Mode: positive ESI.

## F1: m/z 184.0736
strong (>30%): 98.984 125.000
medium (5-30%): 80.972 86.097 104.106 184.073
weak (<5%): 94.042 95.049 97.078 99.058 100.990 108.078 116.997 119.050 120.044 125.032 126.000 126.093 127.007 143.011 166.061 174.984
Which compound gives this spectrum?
[M]+ of C5H15NO4P: Phosphocholine, C[N+](C)(C)CCOP(=O)([O-])O. Confidence 0.92. tR 0.3 min.
Fragment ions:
184.073 = precursor
125.000 = C2H6O4P+
104.106 = C5H14NO+ choline
98.984 = H4O4P+
86.097 = C5H12N+
Candidates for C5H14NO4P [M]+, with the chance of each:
Phosphocholine, C[N+](C)(C)CCOP(=O)([O-])O: 92%
not listed: 8%

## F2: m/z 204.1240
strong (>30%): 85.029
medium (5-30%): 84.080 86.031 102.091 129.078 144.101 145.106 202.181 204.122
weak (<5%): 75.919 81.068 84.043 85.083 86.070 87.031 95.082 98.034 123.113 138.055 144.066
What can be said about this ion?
The ion is C9H18NO4+. Confidence 1.00. tR 0.4 min.
Fragment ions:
204.122 = precursor
144.101 = C7H14NO2+
102.091 = C5H12NO+
85.029 = C4H5O2+
84.080 = C5H10N+

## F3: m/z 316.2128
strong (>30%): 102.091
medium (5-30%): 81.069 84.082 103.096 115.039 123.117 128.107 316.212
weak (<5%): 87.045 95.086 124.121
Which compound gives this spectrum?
C16H30NO5+; most likely C16H29NO5 as [M+H]+. No structure assigned. Likely class: Fatty Acyls. Confidence 0.91. tR 2.5 min.
Fragment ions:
316.212 = precursor
128.107 = C7H14NO+
123.117 = C9H15+
115.039 = C5H7O3+
102.091 = C5H12NO+
84.082 = C5H10N+
81.069 = C6H9+
Candidates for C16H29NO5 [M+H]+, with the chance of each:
COC(=O)CCC(=O)OCCN1C(C)(C)CC(O)CC1(C)C: 11%
CC1(C)CC(OC(=O)CCCC(=O)O)CC(C)(C)N1CCO (in silico): 3%
COC(=O)CCC(=O)OC1CC(C)(C)N(CCO)C(C)(C)C1 (in silico): 3%
not listed: 83%

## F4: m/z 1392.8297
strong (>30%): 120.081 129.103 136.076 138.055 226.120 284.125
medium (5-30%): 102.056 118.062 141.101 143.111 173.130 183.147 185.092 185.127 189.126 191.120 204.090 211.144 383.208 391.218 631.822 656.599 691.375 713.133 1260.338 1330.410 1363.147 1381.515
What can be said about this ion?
No confident match or formula. tR 5.0 min.

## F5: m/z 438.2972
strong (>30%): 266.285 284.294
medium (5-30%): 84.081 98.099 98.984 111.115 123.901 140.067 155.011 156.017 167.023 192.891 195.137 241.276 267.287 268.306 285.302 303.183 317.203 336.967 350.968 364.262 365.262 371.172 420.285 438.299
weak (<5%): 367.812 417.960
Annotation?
C21H45NO6P+; most likely C21H44NO6P as [M+H]+. No structure assigned. Likely class: Glycerophospholipids. Confidence 0.91. tR 6.7 min.
Fragment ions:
438.299 = precursor
420.285 = C21H43NO5P+
364.262 = C18H39NO4P+
284.294 = C18H38NO+
266.285 = C18H36N+
195.137 = C12H19O2+
98.984 = H4O4P+
84.081 = C5H10N+

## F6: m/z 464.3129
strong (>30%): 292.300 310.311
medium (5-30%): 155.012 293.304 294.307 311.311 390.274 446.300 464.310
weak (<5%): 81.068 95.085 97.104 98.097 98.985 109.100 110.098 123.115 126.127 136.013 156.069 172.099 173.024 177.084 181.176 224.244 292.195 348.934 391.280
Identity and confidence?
C23H47NO6P+; most likely C23H46NO6P as [M+H]+. No structure assigned. Likely class: Glycerophospholipids. Confidence 0.95. tR 6.9 min.
Fragment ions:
464.310 = precursor
446.300 = C23H45NO5P+
390.274 = C20H41NO4P+
310.311 = C20H40NO+
292.300 = C20H38N+
109.100 = C8H13+
Candidates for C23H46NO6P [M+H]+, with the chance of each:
CCCCCC=CCC=CCCCCCCCCNCCOP(=O)(O)OCC(O)CO (in silico): 14%
not listed: 86%

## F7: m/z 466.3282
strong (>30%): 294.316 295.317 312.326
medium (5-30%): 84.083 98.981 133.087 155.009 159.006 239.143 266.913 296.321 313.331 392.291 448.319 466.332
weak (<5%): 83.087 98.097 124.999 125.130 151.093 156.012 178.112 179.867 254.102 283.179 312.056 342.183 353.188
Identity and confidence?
C23H49NO6P+; most likely C23H48NO6P as [M+H]+. No structure assigned. Likely class: Glycerophospholipids. Confidence 0.92. tR 7.3 min.
Fragment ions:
466.332 = precursor
448.319 = C23H47NO5P+
392.291 = C20H43NO4P+
312.326 = C20H42NO+
294.316 = C20H40N+
159.006 = C2H8O6P+

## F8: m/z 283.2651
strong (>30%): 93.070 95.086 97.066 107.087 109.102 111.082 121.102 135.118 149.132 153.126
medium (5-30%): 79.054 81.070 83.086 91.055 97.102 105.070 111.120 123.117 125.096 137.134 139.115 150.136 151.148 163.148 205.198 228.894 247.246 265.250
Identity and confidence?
C18H35O2+; most likely C18H34O2 as [M+H]+. No structure assigned. Confidence 0.84. tR 8.7 min.
Fragment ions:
153.126 = C10H17O+
151.148 = C11H19+
149.132 = C11H17+
137.134 = C10H17+
135.118 = C10H15+
125.096 = C8H13O+
123.117 = C9H15+
121.102 = C9H13+
111.082 = C7H11O+
109.102 = C8H13+
107.087 = C8H11+
105.070 = C8H9+
97.102 = C7H13+
97.066 = C6H9O+
95.086 = C7H11+
93.070 = C7H9+
91.055 = C7H7+
83.086 = C6H11+
81.070 = C6H9+
79.054 = C6H7+

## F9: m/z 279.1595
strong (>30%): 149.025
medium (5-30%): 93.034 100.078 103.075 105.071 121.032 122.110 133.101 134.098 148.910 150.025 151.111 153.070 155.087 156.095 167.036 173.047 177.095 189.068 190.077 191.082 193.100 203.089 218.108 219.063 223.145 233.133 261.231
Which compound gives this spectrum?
C16H23O4+; most likely C16H22O4 as [M+H]+. No structure assigned. Likely class: Benzene and substituted derivatives. Confidence 0.90. tR 10.1 min.
Fragment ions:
193.100 = C15H13+
153.070 = C12H9+
151.111 = C10H15O+
149.025 = C8H5O3+
133.101 = C10H13+
105.071 = C8H9+
103.075 = C5H11O2+
93.034 = C6H5O+
Candidates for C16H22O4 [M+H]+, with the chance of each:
Octyl hydrogen phthalate, CCCCCCCCOC(=O)c1ccccc1C(=O)O: 11%
Diisobutyl phthalate, CC(C)COC(=O)c1ccccc1C(=O)OCC(C)C: 4%
not listed: 85%

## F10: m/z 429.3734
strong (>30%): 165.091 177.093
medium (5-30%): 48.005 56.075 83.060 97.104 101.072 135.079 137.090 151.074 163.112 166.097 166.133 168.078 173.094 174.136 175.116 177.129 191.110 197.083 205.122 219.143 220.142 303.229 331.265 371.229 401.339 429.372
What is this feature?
The ion is C29H49O2+. Confidence 0.97. tR 10.4 min.
Fragment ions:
429.372 = precursor
401.339 = C27H45O2+
331.265 = C22H35O2+
205.122 = C13H17O2+
177.129 = C12H17O+
177.093 = C11H13O2+
165.091 = C10H13O2+
163.112 = C11H15O+
135.079 = C9H11O+

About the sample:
Species: Homo sapiens
MS platform: maXis
Run details: material: breast milk; method: RPLC positive mode, maXis impact HD
Title: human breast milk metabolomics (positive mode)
Keywords: breast milk, prenatal, drugs
Accession: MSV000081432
